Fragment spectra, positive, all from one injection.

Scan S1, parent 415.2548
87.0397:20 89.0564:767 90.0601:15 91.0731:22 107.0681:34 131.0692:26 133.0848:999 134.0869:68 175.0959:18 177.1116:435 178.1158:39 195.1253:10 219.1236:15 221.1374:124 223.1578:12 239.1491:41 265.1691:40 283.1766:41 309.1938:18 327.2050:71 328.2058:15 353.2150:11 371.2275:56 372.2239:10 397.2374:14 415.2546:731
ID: C18H38O10, seen as [M+H]+. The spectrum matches Nonaethylene glycol, OCCOCCOCCOCCOCCOCCOCCOCCOCCO (MSI level 2). Belongs to Organic oxygen compounds > Organooxygen compounds. Eluted at 2.4 min.
Annotated peaks: 131.0692 = C6H11O3+ | 133.0848 = C6H13O3+ | 175.0959 = C8H15O4+ | 177.1116 = C8H17O4+ | 219.1236 = C10H19O5+ | 221.1374 = C10H21O5+ | 239.1491 = C10H23O6+ | 283.1766 = C12H27O7+ | 353.2150 = C16H33O8+ loss of C2H6O2 | 371.2275 = C16H35O9+ loss of C2H4O | 415.2546 = precursor

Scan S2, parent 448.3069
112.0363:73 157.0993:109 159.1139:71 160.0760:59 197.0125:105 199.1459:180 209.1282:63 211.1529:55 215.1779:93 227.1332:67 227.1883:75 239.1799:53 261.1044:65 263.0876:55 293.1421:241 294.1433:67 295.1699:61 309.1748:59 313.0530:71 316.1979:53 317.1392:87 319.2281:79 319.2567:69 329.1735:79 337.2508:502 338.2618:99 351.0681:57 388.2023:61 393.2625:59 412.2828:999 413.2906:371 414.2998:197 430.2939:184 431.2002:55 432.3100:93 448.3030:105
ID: The ion is C26H42NO5+. Likely class: Steroids and steroid derivatives. Estimated probability 0.99. Eluted at 3.4 min.
Annotated peaks: 157.0993 = C12H13+ | 160.0760 = C10H10NO+ | 199.1459 = C15H19+ | 215.1779 = C16H23+ | 239.1799 = C18H23+ | 337.2508 = C24H33O+ | 393.2625 = C23H37O5+ loss of C3H5N | 412.2828 = C26H38NO3+ loss of 2 H2O | 430.2939 = C26H40NO4+ loss of H2O | 448.3030 = precursor

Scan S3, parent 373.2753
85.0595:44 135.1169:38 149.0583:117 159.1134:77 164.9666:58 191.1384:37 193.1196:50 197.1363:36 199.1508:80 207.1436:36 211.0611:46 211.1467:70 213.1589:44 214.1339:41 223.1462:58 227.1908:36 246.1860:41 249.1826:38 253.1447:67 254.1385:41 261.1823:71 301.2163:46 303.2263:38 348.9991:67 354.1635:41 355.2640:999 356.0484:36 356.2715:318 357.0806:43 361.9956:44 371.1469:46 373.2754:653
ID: The ion is C24H37O3+. Likely class: Steroids and steroid derivatives. Estimated probability 0.93. Eluted at 3.3 min.
Annotated peaks: 149.0583 = C9H9O2+ | 211.1467 = C16H19+ | 261.1823 = C17H25O2+ | 301.2163 = C20H29O2+ loss of C4H8O | 355.2640 = C24H35O2+ loss of H2O | 373.2754 = precursor

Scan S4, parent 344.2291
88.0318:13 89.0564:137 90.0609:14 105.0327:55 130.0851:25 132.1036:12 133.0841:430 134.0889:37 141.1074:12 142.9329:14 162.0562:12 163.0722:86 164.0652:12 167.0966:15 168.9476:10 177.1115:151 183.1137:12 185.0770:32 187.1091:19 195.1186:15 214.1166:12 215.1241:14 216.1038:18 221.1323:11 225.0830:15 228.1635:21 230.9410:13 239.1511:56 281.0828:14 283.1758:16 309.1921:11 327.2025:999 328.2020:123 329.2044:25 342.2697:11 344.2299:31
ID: heptaethylene glycol, OCCOCCOCCOCCOCCOCCOCCO; C14H30O8, [M+NH4]+. No standard was run. Likely class: Organooxygen compounds. Estimated probability 0.95. Eluted at 2.3 min.
Structure candidates for C14H30O8 [M+NH4]+, most likely first: heptaethylene glycol, OCCOCCOCCOCCOCCOCCOCCO (95%) | not listed (5%)
Annotated peaks: 105.0327 = C7H5O+ | 133.0841 = C6H13O3+ | 177.1115 = C8H17O4+ | 327.2025 = C14H31O8+ loss of NH3 | 344.2299 = precursor

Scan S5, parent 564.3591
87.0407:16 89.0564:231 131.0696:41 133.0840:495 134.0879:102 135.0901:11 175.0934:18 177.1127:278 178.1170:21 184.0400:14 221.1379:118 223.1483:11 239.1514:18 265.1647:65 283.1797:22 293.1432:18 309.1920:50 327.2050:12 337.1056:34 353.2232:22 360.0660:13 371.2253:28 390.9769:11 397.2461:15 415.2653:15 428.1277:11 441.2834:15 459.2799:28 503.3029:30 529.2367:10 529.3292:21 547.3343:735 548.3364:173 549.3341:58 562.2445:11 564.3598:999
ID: C24H50O13, [M+NH4]+: dodecaethylene glycol or an isomer (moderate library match). OCCOCCOCCOCCOCCOCCOCCOCCOCCOCCOCCOCCO. Belongs to Organooxygen compounds. Eluted at 2.6 min.
Annotated peaks: 131.0696 = C6H11O3+ | 133.0840 = C6H13O3+ | 177.1127 = C8H17O4+ | 221.1379 = C10H21O5+ | 265.1647 = C12H25O6+ | 503.3029 = C22H47O12+ loss of C2H7NO | 547.3343 = C24H51O13+ loss of NH3 | 564.3598 = precursor

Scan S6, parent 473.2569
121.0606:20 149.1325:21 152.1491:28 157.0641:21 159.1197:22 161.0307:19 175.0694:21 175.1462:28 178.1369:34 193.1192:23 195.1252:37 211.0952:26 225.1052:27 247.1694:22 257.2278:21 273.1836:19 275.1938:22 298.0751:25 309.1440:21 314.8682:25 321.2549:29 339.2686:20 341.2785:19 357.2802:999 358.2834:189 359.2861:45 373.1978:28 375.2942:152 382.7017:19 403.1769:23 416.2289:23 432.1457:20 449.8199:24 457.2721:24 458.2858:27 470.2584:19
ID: C24H41O7S+; most likely C24H40O7S as [M+H]+. No structure assigned. Likely class: Steroids and steroid derivatives. Estimated probability 0.91. Eluted at 3.6 min.
Annotated peaks: 357.2802 = C21H41O2S+

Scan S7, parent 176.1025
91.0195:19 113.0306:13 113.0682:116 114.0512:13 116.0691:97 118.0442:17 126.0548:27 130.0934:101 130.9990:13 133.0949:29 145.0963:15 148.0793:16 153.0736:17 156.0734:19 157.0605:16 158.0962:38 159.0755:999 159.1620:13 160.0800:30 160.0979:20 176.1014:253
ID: C6H13N3O3, seen as [M+H]+. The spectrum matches Citrulline, N=C(O)NCCCC(N)C(=O)O (MSI level 2). Belongs to Organic acids and derivatives > Carboxylic acids and derivatives. Eluted at 0.3 min.
Annotated peaks: 116.0691 = C5H10NO2+ loss of CH4N2O | 159.0755 = C6H11N2O3+ loss of NH3 | 176.1014 = precursor

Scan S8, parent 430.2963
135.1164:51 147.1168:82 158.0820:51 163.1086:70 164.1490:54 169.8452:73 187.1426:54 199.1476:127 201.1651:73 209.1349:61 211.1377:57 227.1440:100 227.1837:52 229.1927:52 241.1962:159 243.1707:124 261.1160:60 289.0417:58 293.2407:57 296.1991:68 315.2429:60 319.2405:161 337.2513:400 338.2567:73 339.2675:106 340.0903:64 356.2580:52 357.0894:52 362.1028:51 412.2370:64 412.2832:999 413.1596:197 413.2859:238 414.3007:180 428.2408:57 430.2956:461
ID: The ion is C26H40NO4+. Estimated probability 0.97. Eluted at 3.4 min.
Annotated peaks: 135.1164 = C10H15+ | 147.1168 = C11H15+ | 158.0820 = C7H12NO3+ | 199.1476 = C15H19+ | 227.1440 = C16H19O+ | 229.1927 = C17H25+ | 241.1962 = C18H25+ | 296.1991 = C20H26NO+ | 319.2405 = C24H31+ | 337.2513 = C24H33O+ loss of C2H7NO3 | 339.2675 = C24H35O+ loss of C2H5NO3 | 356.2580 = C23H34NO2+ loss of C3H6O2 | 412.2832 = C26H38NO3+ loss of H2O | 430.2956 = precursor

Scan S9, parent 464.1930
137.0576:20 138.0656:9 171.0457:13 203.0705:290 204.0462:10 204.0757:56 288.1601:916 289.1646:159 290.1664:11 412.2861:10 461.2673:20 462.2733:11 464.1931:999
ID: C23H30NO9+; most likely C23H29NO9 as [M+H]+. No structure assigned. Likely class: Organooxygen compounds. Estimated probability 0.96. Eluted at 3.0 min.
Structure candidates for C23H29NO9 [M+H]+, most likely first: COc1cc(C=CC=CC(=O)N2CCCCC2)ccc1OC1OC(C(=O)O)C(O)C(O)C1O (in silico) (20%) | not listed (80%)
Annotated peaks: 203.0705 = C12H11O3+ | 288.1601 = C17H22NO3+ | 464.1931 = precursor

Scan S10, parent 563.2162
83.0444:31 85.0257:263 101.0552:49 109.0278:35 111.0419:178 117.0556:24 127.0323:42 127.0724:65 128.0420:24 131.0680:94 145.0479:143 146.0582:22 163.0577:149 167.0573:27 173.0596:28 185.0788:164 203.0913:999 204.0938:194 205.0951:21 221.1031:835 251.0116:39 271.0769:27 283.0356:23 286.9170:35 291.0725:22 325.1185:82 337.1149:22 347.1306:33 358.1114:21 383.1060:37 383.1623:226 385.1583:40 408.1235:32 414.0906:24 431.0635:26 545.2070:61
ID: C21H39O17+; most likely C21H38O17 as [M+H]+. No structure assigned. Estimated probability 0.93. Eluted at 0.5 min.
Annotated peaks: 145.0479 = C6H9O4+ | 185.0788 = C9H13O4+ | 203.0913 = C9H15O5+ | 221.1031 = C9H17O6+ | 545.2070 = C21H37O16+ loss of H2O

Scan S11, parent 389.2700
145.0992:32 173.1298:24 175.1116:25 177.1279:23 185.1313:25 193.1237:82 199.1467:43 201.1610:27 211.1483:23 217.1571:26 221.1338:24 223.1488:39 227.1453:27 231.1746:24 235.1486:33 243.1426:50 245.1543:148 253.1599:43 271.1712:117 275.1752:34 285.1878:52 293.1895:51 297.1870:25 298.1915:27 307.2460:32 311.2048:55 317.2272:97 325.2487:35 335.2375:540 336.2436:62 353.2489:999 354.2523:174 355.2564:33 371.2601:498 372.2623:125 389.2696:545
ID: The ion is C24H37O4+. Likely class: Steroids and steroid derivatives. Estimated probability 1.00. Eluted at 3.5 min.
Annotated peaks: 199.1467 = C15H19+ | 245.1543 = C16H21O2+ | 293.1895 = C21H25O+ loss of C3H12O3 | 317.2272 = C24H29+ loss of H8O4 | 335.2375 = C24H31O+ loss of 3 H2O | 353.2489 = C24H33O2+ loss of 2 H2O | 371.2601 = C24H35O3+ loss of H2O | 389.2696 = precursor

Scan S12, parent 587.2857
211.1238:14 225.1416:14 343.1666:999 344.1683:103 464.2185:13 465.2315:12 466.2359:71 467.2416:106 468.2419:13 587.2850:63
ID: C33H39N4O6+; most likely C33H38N4O6 as [M+H]+. No structure assigned. Likely class: Tetrapyrroles and derivatives. Estimated probability 0.98. Eluted at 3.1 min.
Structure candidates for C33H38N4O6 [M+H]+, most likely first: C=CC1=C(C)C(Cc2[nH]c(C=C3N=C(CC4NC(=O)C(C)=C4C=C)C(C)=C3CCC(=O)O)c(CCC(=O)O)c2C)NC1=O (in silico) (13%) | not listed (87%)

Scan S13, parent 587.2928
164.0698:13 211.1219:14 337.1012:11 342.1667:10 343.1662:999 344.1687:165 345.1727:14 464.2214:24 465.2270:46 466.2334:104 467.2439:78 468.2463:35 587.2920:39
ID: C33H39N4O6+; most likely C33H38N4O6 as [M+H]+. No structure assigned. Likely class: Tetrapyrroles and derivatives. Estimated probability 0.98. Eluted at 3.1 min.
Structure candidates for C33H38N4O6 [M+H]+, most likely first: C=CC1=C(C)C(Cc2[nH]c(C=C3N=C(CC4NC(=O)C(C)=C4C=C)C(C)=C3CCC(=O)O)c(CCC(=O)O)c2C)NC1=O (in silico) (13%) | not listed (87%)

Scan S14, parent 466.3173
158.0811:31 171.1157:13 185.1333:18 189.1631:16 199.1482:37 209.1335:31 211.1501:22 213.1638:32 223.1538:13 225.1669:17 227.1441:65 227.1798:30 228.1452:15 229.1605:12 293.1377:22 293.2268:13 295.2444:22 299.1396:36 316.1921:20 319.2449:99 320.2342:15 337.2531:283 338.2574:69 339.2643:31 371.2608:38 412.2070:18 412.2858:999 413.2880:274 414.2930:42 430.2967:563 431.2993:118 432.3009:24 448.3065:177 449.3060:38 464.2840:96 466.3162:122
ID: Level 2: glycocholic acid | C26H43NO6 | [M+H]+ | CC12C(O)CC3C(C(O)CC4CC(O)CCC43C)C1CCC2C(C)CCC(=O)NCC(=O)O. Belongs to Lipids and lipid-like molecules > Steroids and steroid derivatives. Eluted at 3.4 min.
Annotated peaks: 158.0811 = C7H12NO3+ | 171.1157 = C13H15+ | 185.1333 = C14H17+ | 199.1482 = C15H19+ | 209.1335 = C16H17+ | 213.1638 = C16H21+ | 223.1538 = C10H23O5+ | 227.1441 = C16H19O+ | 227.1798 = C17H23+ | 319.2449 = C17H35O5+ | 337.2531 = C24H33O+ | 412.2858 = C26H38NO3+ loss of 3 H2O | 430.2967 = C26H40NO4+ loss of 2 H2O | 448.3065 = C26H42NO5+ loss of H2O | 466.3162 = precursor

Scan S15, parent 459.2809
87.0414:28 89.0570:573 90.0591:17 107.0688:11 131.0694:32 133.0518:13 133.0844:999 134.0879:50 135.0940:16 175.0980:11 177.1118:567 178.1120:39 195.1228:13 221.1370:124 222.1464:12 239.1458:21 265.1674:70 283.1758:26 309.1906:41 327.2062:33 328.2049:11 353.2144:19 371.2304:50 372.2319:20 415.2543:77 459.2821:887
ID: C20H42O11, seen as [M+H]+. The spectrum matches decaethylene glycol, OCCOCCOCCOCCOCCOCCOCCOCCOCCOCCO (MSI level 2). Class: Organic oxygen compounds > Organooxygen compounds. Eluted at 2.5 min.
Annotated peaks: 107.0688 = C4H11O3+ | 131.0694 = C6H11O3+ | 133.0844 = C6H13O3+ | 177.1118 = C8H17O4+ | 195.1228 = C8H19O5+ | 221.1370 = C10H21O5+ | 239.1458 = C10H23O6+ | 283.1758 = C12H27O7+ | 309.1906 = C14H29O7+ | 353.2144 = C16H33O8+ | 415.2543 = C18H39O10+ loss of C2H4O | 459.2821 = precursor

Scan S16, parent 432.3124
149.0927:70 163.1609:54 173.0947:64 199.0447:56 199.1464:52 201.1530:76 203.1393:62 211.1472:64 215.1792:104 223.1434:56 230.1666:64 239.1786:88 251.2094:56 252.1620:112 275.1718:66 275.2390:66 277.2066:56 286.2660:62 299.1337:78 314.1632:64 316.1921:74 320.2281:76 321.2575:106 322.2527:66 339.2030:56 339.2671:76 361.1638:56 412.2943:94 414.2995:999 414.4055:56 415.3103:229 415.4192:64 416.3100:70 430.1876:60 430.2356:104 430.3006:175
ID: The ion is C26H42NO4+. May be an in-source fragment. Estimated probability 0.91. Eluted at 3.4 min.
Annotated peaks: 173.0947 = C12H13O+ | 199.1464 = C15H19+ | 211.1472 = C16H19+ | 215.1792 = C16H23+ | 239.1786 = C18H23+ | 316.1921 = C19H26NO3+ | 321.2575 = C24H33+ | 322.2527 = C23H32N+ | 339.2671 = C24H35O+ loss of C2H7NO3 | 414.2995 = C26H40NO3+ loss of H2O

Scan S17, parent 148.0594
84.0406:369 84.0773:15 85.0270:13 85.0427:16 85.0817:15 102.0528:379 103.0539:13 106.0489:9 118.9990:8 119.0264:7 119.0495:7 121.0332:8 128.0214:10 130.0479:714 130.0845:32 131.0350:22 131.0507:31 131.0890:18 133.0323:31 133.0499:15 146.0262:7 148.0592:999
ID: [M+H]+, C5H9NO4, NC(CCC(=O)O)C(=O)O, glutamic acid [level 2]. Class: Organic acids and derivatives / Carboxylic acids and derivatives. Eluted at 0.3 min.
Annotated peaks: 85.0270 = C4H5O2+ loss of CH5NO2 | 130.0479 = C5H8NO3+ loss of H2O | 148.0592 = precursor

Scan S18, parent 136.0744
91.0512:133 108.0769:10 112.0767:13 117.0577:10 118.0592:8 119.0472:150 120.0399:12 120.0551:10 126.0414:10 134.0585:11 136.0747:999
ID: The ion is C8H10NO+. May be an in-source fragment. Estimated probability 1.00. Eluted at 0.4 min.
Annotated peaks: 119.0472 = C8H7O+ loss of NH3 | 136.0747 = precursor

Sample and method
Source: Homo sapiens
Instrument: maXis
Material: feces
Clinical group: healthy
Data set: DrugMetabolism
MassIVE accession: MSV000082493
